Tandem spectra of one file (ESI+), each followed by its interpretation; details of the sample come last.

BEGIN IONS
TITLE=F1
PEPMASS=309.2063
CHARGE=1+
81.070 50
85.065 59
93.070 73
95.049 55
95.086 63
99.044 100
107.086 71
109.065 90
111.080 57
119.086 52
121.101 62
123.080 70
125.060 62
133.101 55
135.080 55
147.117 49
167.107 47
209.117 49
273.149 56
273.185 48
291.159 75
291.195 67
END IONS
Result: Ion formula C18H29O4+; adduct and structure open. (p = 1.00). tR 8.2 min.

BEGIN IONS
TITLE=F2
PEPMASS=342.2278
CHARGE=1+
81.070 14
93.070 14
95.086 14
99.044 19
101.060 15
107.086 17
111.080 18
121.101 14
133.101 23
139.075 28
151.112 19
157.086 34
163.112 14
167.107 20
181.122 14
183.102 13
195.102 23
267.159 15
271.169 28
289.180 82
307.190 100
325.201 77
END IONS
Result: Peaks explained: 325.201 C18H29O5+, 307.190 C18H27O4+, 289.180 C18H25O3+. Likely formula C18H28O5 ([M+NH4]+, ion C18H32NO5+). (p = 0.95). tR 8.2 min.

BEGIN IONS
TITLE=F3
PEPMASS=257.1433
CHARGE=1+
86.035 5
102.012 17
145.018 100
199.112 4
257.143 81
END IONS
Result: Likely formula C11H20N4OS ([M+H]+, ion C11H21N4OS+). (p = 0.95). tR 8.4 min.
Structure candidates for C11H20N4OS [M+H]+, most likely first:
  0.10 CCCCCCCCSc1nc(N)[nH]c(=O)n1 (in silico)
  0.04 CCCCCCCCOc1nc(=S)nc(N)[nH]1 (in silico)
  0.86 other

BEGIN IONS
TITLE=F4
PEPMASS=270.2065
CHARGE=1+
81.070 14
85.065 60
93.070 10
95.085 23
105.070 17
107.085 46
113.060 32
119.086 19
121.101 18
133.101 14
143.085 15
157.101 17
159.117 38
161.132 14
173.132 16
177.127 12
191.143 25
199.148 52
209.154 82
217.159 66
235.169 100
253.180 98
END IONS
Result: Likely formula C15H24O3 ([M+NH4]+, ion C15H28NO3+). (p = 0.99). tR 8.5 min.

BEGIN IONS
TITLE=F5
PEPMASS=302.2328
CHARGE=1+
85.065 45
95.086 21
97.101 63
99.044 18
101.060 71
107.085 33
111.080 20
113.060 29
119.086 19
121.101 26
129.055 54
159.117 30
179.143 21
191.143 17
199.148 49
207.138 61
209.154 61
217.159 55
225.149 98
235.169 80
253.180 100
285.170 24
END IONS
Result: Peaks explained: 253.180 C15H25O3+, 235.169 C15H23O2+, 225.149 C13H21O3+, 101.060 C5H9O2+. Ion formula C16H32NO4+; adduct and structure open. (p = 0.92). tR 8.5 min.

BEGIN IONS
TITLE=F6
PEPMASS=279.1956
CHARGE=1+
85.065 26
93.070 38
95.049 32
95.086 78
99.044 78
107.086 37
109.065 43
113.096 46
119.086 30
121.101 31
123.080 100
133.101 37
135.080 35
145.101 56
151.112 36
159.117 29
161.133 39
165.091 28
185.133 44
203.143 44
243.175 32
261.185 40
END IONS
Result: Fragment formulas: 99.044 C5H7O2+, 95.086 C7H11+. Ion formula C17H27O3+; adduct and structure open. (p = 1.00). tR 8.5 min.

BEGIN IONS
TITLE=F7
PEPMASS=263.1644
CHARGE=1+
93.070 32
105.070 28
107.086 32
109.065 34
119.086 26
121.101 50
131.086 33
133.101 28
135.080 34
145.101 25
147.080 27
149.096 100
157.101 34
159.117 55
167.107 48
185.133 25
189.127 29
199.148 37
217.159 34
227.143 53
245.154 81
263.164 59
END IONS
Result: Ion formula C16H23O3+; adduct and structure open. (p = 1.00). tR 8.5 min.

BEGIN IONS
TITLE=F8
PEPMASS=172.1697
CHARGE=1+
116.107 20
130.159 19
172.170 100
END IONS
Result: Likely formula C10H21NO ([M+H]+, ion C10H22NO+). (p = 0.98). tR 8.6 min.
Structure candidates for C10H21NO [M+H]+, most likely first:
  0.17 N,N-Dibutylacetamide, CCCCN(CCCC)C(C)=O
  0.83 other

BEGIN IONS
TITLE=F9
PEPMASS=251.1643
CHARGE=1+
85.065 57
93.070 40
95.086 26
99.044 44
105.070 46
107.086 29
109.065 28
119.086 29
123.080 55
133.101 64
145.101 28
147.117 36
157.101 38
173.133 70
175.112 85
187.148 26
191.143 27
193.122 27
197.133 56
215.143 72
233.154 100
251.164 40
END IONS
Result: Main product ions: 233.154 C15H21O2+, 175.112 C12H15O+. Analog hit: parthenolide | C=C1C(=O)OC2C1CCC(C)=CCCC1(C)OC21 | [M+H]+ | delta +2.0157 | +H2. Ion C15H23O3+, neutral C15H22O3. The scaffold is a hypothesis. tR 8.7 min.

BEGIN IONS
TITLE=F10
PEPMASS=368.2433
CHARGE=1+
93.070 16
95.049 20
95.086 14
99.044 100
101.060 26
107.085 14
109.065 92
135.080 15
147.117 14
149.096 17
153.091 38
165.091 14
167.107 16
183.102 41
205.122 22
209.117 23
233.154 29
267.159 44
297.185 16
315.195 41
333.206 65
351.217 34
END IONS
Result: Main product ions: 333.206 C20H29O4+, 267.159 C15H23O4+, 109.065 C7H9O+, 99.044 C5H7O2+. Likely formula C20H30O5 ([M+NH4]+, ion C20H34NO5+). (p = 0.99). tR 8.7 min.

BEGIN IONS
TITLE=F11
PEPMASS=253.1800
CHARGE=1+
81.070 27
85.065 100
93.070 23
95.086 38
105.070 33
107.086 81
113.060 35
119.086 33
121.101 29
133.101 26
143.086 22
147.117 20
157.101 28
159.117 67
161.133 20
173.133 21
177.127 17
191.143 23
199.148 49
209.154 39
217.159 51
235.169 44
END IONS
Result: Fragments: 217.159 C15H21O+, 159.117 C12H15+, 107.086 C8H11+, 85.065 C5H9O+. Ion formula C15H25O3+; adduct and structure open. (p = 1.00). tR 8.7 min.

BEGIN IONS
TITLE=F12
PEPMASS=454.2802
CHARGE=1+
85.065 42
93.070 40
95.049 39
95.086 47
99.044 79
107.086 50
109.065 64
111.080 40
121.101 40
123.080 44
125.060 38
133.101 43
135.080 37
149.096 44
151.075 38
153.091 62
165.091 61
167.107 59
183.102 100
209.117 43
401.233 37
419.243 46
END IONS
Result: Fragment formulas: 183.102 C10H15O3+, 109.065 C7H9O+, 99.044 C5H7O2+. Likely formula C24H36O7 ([M+NH4]+, ion C24H40NO7+). (p = 0.99). tR 8.8 min.

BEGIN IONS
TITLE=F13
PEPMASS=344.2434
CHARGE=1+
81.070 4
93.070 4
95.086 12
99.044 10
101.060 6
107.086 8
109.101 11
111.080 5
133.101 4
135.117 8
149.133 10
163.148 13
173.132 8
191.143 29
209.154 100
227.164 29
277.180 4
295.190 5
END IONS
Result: Fragment formulas: 227.164 C13H23O3+, 209.154 C13H21O2+. Likely formula C18H30O5 ([M+NH4]+, ion C18H34NO5+). (p = 0.98). tR 8.9 min.

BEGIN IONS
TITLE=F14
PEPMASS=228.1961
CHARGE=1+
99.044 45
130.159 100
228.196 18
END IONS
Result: Likely formula C13H25NO2 ([M+H]+, ion C13H26NO2+). (p = 0.90). tR 8.9 min.
Structure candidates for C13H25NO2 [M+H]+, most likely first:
  0.35 N-octyl-4-oxopentanamide, CCCCCCCCNC(=O)CCC(C)=O
  0.65 other

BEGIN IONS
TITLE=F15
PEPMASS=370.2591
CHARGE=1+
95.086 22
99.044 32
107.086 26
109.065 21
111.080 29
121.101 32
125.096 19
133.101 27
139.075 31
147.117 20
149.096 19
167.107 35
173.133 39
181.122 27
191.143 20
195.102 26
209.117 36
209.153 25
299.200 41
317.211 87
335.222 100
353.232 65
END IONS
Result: Likely formula C20H32O5 ([M+NH4]+, ion C20H36NO5+). (p = 0.98). tR 8.9 min.

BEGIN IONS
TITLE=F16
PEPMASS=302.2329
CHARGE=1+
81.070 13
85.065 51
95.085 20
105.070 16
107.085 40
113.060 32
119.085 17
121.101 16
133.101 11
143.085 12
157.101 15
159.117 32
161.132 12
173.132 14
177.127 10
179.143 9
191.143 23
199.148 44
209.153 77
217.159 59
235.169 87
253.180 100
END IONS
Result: Peaks explained: 253.180 C15H25O3+, 235.169 C15H23O2+, 217.159 C15H21O+, 209.153 C13H21O2+, 199.148 C15H19+, 85.065 C5H9O+. Ion formula C16H32NO4+; adduct and structure open. (p = 0.99). tR 9.0 min.

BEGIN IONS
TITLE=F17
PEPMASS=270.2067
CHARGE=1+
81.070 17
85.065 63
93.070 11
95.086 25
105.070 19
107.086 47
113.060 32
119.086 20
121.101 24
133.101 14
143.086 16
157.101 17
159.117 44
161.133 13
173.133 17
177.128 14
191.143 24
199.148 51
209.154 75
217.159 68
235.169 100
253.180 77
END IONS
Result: Likely formula C15H24O3 ([M+NH4]+, ion C15H28NO3+). (p = 0.99). tR 9.0 min.

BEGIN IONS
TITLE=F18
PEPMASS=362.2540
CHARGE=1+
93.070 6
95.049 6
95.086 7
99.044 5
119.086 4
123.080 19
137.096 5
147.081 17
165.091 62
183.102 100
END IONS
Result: Likely formula C18H32O6 ([M+NH4]+, ion C18H36NO6+). (p = 0.99). tR 9.1 min.

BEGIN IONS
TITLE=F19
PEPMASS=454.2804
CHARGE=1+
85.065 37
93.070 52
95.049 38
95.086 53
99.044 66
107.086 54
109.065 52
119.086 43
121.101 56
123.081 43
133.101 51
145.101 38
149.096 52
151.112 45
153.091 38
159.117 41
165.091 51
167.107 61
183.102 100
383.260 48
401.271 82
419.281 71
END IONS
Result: Assigned ions: 183.102 C10H15O3+, 107.086 C8H11+, 99.044 C5H7O2+. Likely formula C24H36O7 ([M+NH4]+, ion C24H40NO7+). (p = 0.96). tR 9.3 min.

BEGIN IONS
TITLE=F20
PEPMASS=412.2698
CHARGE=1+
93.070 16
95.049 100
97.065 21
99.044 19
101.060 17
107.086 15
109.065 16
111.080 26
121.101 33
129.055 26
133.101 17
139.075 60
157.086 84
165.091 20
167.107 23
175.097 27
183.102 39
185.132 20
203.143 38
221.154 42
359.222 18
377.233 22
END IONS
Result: Likely formula C22H34O6 ([M+NH4]+, ion C22H38NO6+). (p = 0.97). tR 9.3 min.

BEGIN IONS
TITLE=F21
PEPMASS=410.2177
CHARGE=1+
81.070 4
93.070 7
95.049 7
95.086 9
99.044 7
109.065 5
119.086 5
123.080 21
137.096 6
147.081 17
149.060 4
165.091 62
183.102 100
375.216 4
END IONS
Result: Likely formula C21H28O7 ([M+NH4]+, ion C21H32NO7+). (p = 0.97). tR 9.3 min.

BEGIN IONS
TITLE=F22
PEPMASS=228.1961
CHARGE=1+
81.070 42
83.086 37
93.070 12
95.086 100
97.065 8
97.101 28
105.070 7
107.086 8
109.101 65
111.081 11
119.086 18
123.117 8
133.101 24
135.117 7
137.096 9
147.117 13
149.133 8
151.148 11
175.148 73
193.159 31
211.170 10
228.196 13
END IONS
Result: Ion formula C13H26NO2+; adduct and structure open. (p = 1.00). tR 9.4 min.

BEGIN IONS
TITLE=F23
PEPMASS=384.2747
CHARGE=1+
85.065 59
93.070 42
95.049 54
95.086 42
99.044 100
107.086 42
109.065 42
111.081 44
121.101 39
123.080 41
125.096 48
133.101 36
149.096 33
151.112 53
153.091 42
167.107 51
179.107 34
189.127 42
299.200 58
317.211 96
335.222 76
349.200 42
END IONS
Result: Fragments: 335.222 C20H31O4+, 317.211 C20H29O3+, 99.044 C5H7O2+. Likely formula C21H34O5 ([M+NH4]+, ion C21H38NO5+). (p = 0.98). tR 9.6 min.

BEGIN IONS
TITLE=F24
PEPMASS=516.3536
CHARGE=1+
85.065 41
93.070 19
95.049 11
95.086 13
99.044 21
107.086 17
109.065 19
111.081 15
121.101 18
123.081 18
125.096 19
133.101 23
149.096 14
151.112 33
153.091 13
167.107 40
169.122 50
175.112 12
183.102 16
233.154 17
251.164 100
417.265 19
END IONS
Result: Fragment formulas: 251.164 C15H23O3+, 169.122 C10H17O2+, 85.065 C5H9O+. Likely formula C27H46O8 ([M+NH4]+, ion C27H50NO8+). (p = 0.93). tR 9.6 min.

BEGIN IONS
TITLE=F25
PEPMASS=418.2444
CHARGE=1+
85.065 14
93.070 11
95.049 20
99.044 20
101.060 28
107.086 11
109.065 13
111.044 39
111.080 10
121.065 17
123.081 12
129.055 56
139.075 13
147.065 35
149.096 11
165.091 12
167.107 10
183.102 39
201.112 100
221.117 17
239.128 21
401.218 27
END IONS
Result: Ion formula C20H36NO8+; adduct and structure open. (p = 1.00). tR 9.6 min.

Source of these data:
Source given for the study: environmental samples
MS platform: Q Exactive
Study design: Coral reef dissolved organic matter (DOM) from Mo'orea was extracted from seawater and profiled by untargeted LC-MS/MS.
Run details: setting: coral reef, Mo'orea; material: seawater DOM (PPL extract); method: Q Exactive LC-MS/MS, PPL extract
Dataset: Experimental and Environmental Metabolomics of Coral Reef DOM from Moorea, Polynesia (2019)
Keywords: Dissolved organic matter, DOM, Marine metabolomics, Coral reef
